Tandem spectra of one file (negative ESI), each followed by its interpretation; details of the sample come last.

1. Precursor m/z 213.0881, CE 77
strong (>30%): 98.0249 [C4H4NO2-] 151.0879 [C8H11N2O- (loss of CH2O3)]
medium (5-30%): 76.9917 141.1034 [C7H13N2O- (loss of C2O3)] 169.0993 [C8H13N2O2- (loss of CO2)]
-> C9H13N2O4-; most likely C9H14N2O4 as [M-H]-. No structure assigned. Class: Carboxylic acids and derivatives. Observed at 750 s.
Possible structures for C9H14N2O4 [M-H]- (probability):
5-amino-2-(2,5-dioxopyrrolidin-1-yl)pentanoic acid, NCCCC(C(=O)O)N1C(=O)CCC1=O: 29%
4-oxo-4-[(2-oxopiperidin-3-yl)amino]butanoic acid, O=C(O)CCC(=O)NC1CCCNC1=O: 16%
5-amino-2-[[(E)-4-oxobut-2-enoyl]amino]pentanoic acid, NCCCC(NC(=O)C=CC=O)C(=O)O: 5%
something else: 50%

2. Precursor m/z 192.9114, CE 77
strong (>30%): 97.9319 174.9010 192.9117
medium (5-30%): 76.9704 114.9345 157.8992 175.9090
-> No confident match or formula. Observed at 746 s.

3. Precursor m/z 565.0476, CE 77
strong (>30%): 78.9591 [O3P-] 323.0288 [C9H12N2O9P-]
medium (5-30%): 96.9697 [H2O4P-] 158.9256 211.0013 [C5H8O7P-] 241.0122 [C6H10O8P-] 272.9574 [C5H7O9P2-] 384.9852 [C9H11N2O11P2-]
weak (<5%): 62.9642 111.0202 [C4H3N2O2-] 138.9804 [C2H4O5P-] 150.9805 [C3H4O5P-] 280.0227 [C8H11NO8P-] 320.9785 [C6H11O11P2-]
-> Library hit: Uridine diphosphate glucose; C15H24N2O17P2; [M-H]-; O=c1ccn(C2OC(COP(=O)(O)OP(=O)(O)OC3OC(CO)C(O)C(O)C3O)C(O)C2O)c(=O)[nH]1. No standard was run, so an isomer is possible. Compound class: Nucleosides, nucleotides, and analogues / Pyrimidine nucleotides. Observed at 762 s.

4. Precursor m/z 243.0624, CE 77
strong (>30%): 127.0515 [C5H7N2O2-]
medium (5-30%): 71.0141 [C3H3O2-] 128.0354 [C5H6NO3-] 168.9303 203.7946 205.1458
-> The ion is C9H11N2O6-. Class: Carboxylic acids and derivatives. Observed at 704 s.
Possible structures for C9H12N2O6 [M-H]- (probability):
PyroGlu-Asp, O=C(O)CC(NC(=O)C1CCC(=O)N1)C(=O)O: 38%
CC1NC(=O)COC(=O)COC(=O)CNC1=O (in silico): 3%
something else: 59%

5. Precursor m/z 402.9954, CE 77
strong (>30%): 78.9592 [O3P- metaphosphate] 158.9256
medium (5-30%): 111.0199 [C4H3N2O2-] 402.9962 [C9H13N2O12P2- precursor]
weak (<5%): 96.9697 [H2O4P- dihydrogen phosphate] 252.2643 272.9573 [C5H7O9P2-] 305.0162 384.9845
-> C9H14N2O12P2, seen as [M-H]-. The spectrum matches Uridine 5'-diphosphate, O=c1ccn(C2OC(COP(=O)(O)OP(=O)(O)O)C(O)C2O)c(=O)[nH]1 (MSI level 2). Observed at 794 s.

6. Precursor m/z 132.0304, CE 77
strong (>30%): 88.0405 [C3H6NO2- (loss of CO2)] 132.0303 [C4H6NO4- precursor]
medium (5-30%): 71.0138 [C3H3O2- (loss of CH3NO2)] 115.0042 [C4H3O4- (loss of NH3)]
-> [M-H]- of C4H7NO4: Aspartic acid, NC(CC(=O)O)C(=O)O. Class: Carboxylic acids and derivatives. Observed at 698 s.
Possible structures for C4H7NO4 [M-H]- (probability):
Aspartic acid, NC(CC(=O)O)C(=O)O: 97%
something else: 3%

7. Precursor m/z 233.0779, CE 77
strong (>30%): 73.0409 [C2H5N2O-] 78.9592 88.0404 [C3H6NO2-] 96.9695 115.0039 [C4H3O4-] 145.0618 [C5H9N2O3- (loss of C3H4O3)] 233.0782 [C8H13N2O6- precursor]
medium (5-30%): 71.0139 [C3H3O2-] 117.0676 [C4H9N2O2-] 118.0511 [C4H8NO3-] 122.9928 [C2H3O6-] 129.9138 159.9498
-> The ion is C8H13N2O6-. Class: Carboxylic acids and derivatives. Observed at 748 s.

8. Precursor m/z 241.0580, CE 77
strong (>30%): 125.0470 [C4H5N4O-] 132.0305 [C4H6NO4-]
medium (5-30%): 88.0411 [C3H6NO2-]
-> C8H9N4O5-; most likely C8H10N4O5 as [M-H]-. No structure assigned. Observed at 808 s.
Possible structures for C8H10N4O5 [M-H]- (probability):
2-[[2-(1,2,4-triazol-1-yl)acetyl]amino]butanedioic acid, O=C(O)CC(NC(=O)Cn1cncn1)C(=O)O: 38%
2-[[2-(triazol-1-yl)acetyl]amino]butanedioic acid, O=C(O)CC(NC(=O)Cn1ccnn1)C(=O)O: 4%
something else: 58%

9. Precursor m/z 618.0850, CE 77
strong (>30%): 78.9591 [O3P-] 271.0230
medium (5-30%): 96.9696 [H2O4P-] 120.9700 [C2H2O4P-] 158.9255 346.0556
weak (<5%): 84.9173 95.1049 134.0471 [C5H4N5-] 136.1436 138.9801 [C2H4O5P-] 226.9587 272.9594
-> The ion is C17H26N5O16P2-. Observed at 767 s.

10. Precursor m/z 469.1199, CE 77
strong (>30%): 99.0453 [C5H7O2-] 125.0246 [C6H5O3-] 187.0251 [C7H7O6-]
medium (5-30%): 85.0295 [C4H5O2-] 113.0245 [C5H5O3-] 143.0351 [C6H7O4-]
weak (<5%): 59.0141 81.0348 [C5H5O-]
-> Tentative composition C17H25O15-. Class: Organooxygen compounds. Observed at 840 s.

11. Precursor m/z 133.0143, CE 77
strong (>30%): 71.0140 [C3H3O2- (loss of CH2O3)] 115.0037 [C4H3O4- (loss of H2O)] 133.0145 [C4H5O5- precursor]
medium (5-30%): 70.9774 72.9934 [C2HO3- (loss of C2H4O2)] 83.9664
-> The ion is C4H5O5-. Observed at 693 s.

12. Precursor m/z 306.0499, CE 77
strong (>30%): 78.9592 [O3P- metaphosphate]
medium (5-30%): 78.9644 96.9697 [H2O4P- dihydrogen phosphate] 109.1266 128.0348 [C5H6NO3-] 143.0467 [C5H7N2O3-] 195.0064 [C5H8O6P-] 237.9304
-> [M-H]- of C9H14N3O7P: 2'-deoxycytidine 5'-monophosphate, Nc1ccn(C2CC(O)C(COP(=O)(O)O)O2)c(=O)n1. Class: Pyrimidine nucleotides. Observed at 732 s.
Possible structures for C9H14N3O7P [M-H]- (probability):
2'-deoxycytidine 5'-monophosphate, Nc1ccn(C2CC(O)C(COP(=O)(O)O)O2)c(=O)n1: 90%
something else: 10%

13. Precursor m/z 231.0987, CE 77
strong (>30%): 115.0039 [C4H3O4-] 115.0877 [C5H11N2O-] 187.1091 [C8H15N2O3- (loss of CO2)] 231.0982 [C9H15N2O5- precursor]
medium (5-30%): 71.0140 [C3H3O2-] 88.0406 [C3H6NO2-] 116.0718 [C5H10NO2-] 143.1193 [C7H15N2O- (loss of C2O4)]
weak (<5%): 63.0722 174.1283 195.0763 204.9761 213.0880
-> The ion is C9H15N2O5-. Class: Carboxylic acids and derivatives. Observed at 703 s.

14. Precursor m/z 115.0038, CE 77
strong (>30%): 71.0141 [C3H3O2- (loss of CO2)]
medium (5-30%): 49.9986 52.9923 71.0508 97.9314 115.0050 [C4H3O4- precursor]
-> The ion is C4H3O4-. Possibly formed in the source. Observed at 781 s.

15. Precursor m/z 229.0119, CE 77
strong (>30%): 78.9591 [O3P-]
medium (5-30%): 51.9113 96.9697 [H2O4P-]
weak (<5%): 94.9839
-> C5H10O8P-; most likely C5H11O8P as [M-H]-. No structure assigned. Observed at 722 s.
Possible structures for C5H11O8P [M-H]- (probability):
Ribulose 5-phosphate, O=C(CO)C(O)C(O)COP(=O)(O)O: 16%
Ribose 5-phosphate, O=P(O)(O)OCC1OC(O)C(O)C1O: 10%
ribose 1-phosphate, O=P(O)(O)OC1OC(CO)C(O)C1O: 6%
something else: 68%

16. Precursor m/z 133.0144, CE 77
strong (>30%): 71.0140 [C3H3O2- (loss of CH2O3)] 115.0039 [C4H3O4- (loss of H2O)] 133.0145 [C4H5O5- precursor]
medium (5-30%): 43.0191 [C2H3O- (loss of C2H2O4)] 72.9933 [C2HO3- (loss of C2H4O2)]
weak (<5%): 89.0245 [C3H5O3- (loss of CO2)]
-> [M-H]- of Malic acid (C4H6O5); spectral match. O=C(O)CC(O)C(=O)O. (Organic acids and derivatives / Hydroxy acids and derivatives). Observed at 769 s.

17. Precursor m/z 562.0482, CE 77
strong (>30%): 78.9591 [O3P-]
medium (5-30%): 96.9696 [H2O4P-] 111.0197 [C4H3N2O2-] 158.9261 272.9576 323.0276 [C9H12N2O9P-]
weak (<5%): 243.8486 384.9823
-> C15H22N3O16P2-; most likely C15H23N3O16P2 as [M-H]-. No structure assigned. Class: Pyrimidine nucleotides. Observed at 742 s.
Possible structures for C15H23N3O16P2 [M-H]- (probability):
UDP-4-deoxy-4-formamido-arabinopyranose, O=CNC1COC(OP(=O)(O)OP(=O)(O)OCC2OC(n3ccc(=O)[nH]c3=O)C(O)C2O)C(O)C1O: 15%
something else: 85%

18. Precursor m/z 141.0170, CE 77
strong (>30%): 59.0139 [C2H3O2- (loss of C2H3NaO2)]
-> The ion is C4H6NaO4-. This ion alone may not settle the call. Observed at 822 s.

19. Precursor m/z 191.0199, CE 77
strong (>30%): 87.0089 [C3H3O3-] 111.0089 [C5H3O3- (loss of CH4O4)]
medium (5-30%): 57.0349 [C3H5O-] 85.0294 [C4H5O2-] 129.0197 [C5H5O4- (loss of CH2O3)] 191.0199 [C6H7O7- precursor]
weak (<5%): 49.9121 169.8437
-> Neutral formula C6H8O7 ([M-H]-); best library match Citric acid, SMILES O=C(O)CC(O)(CC(=O)O)C(=O)O. Observed at 838 s.

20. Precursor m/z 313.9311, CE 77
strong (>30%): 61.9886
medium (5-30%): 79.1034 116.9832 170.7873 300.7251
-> Unassigned. Observed at 829 s.

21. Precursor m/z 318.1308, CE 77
strong (>30%): 128.0355 [C5H6NO3-] 189.0883 [C7H13N2O4-]
medium (5-30%): 127.0513 [C5H7N2O2-] 128.0718 [C6H10NO2-] 145.0983 [C6H13N2O2-] 171.0779 [C7H11N2O3-] 282.1087 [C12H16N3O5- (loss of 2 H2O)] 300.1206 [C12H18N3O6- (loss of H2O)] 318.1305 [C12H20N3O7- precursor]
weak (<5%): 111.0454 126.0560 127.0881 [C6H11N2O-] 172.0617 212.1407 238.1192 239.1059 256.1311 [C11H18N3O4- (loss of CH2O3)]
-> The ion is C12H20N3O7-. Class: Carboxylic acids and derivatives. Observed at 833 s.

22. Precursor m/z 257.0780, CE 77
strong (>30%): 128.0355 [C5H6NO3-] 239.0676 [C10H11N2O5- (loss of H2O)]
medium (5-30%): 82.0299 [C4H4NO-] 84.0456 [C4H6NO-] 109.0409 [C5H5N2O-] 109.0772 [C6H9N2-] 113.0724 [C5H9N2O-] 127.0514 [C5H7N2O2-] 169.0985 [C8H13N2O2- (loss of C2O4)] 195.0776 [C9H11N2O3- (loss of CH2O3)] 213.0882 [C9H13N2O4- (loss of CO2)] 257.0781 [C10H13N2O6- precursor]
weak (<5%): 102.0563 110.0248 141.0669 146.0459 151.0879
-> The ion is C10H13N2O6-. Class: Carboxylic acids and derivatives. Observed at 705 s.

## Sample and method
Sample origin: Escherichia coli
Mass spectrometer: Thermo Orbitrap Exploris 240
Sample: material: bacterial cell pellet; treatment: untreated growth control; strain: clinical isolate; time: 2 h; sample source: E coli bacteria medium supernatant; timepoint: 2h
Study: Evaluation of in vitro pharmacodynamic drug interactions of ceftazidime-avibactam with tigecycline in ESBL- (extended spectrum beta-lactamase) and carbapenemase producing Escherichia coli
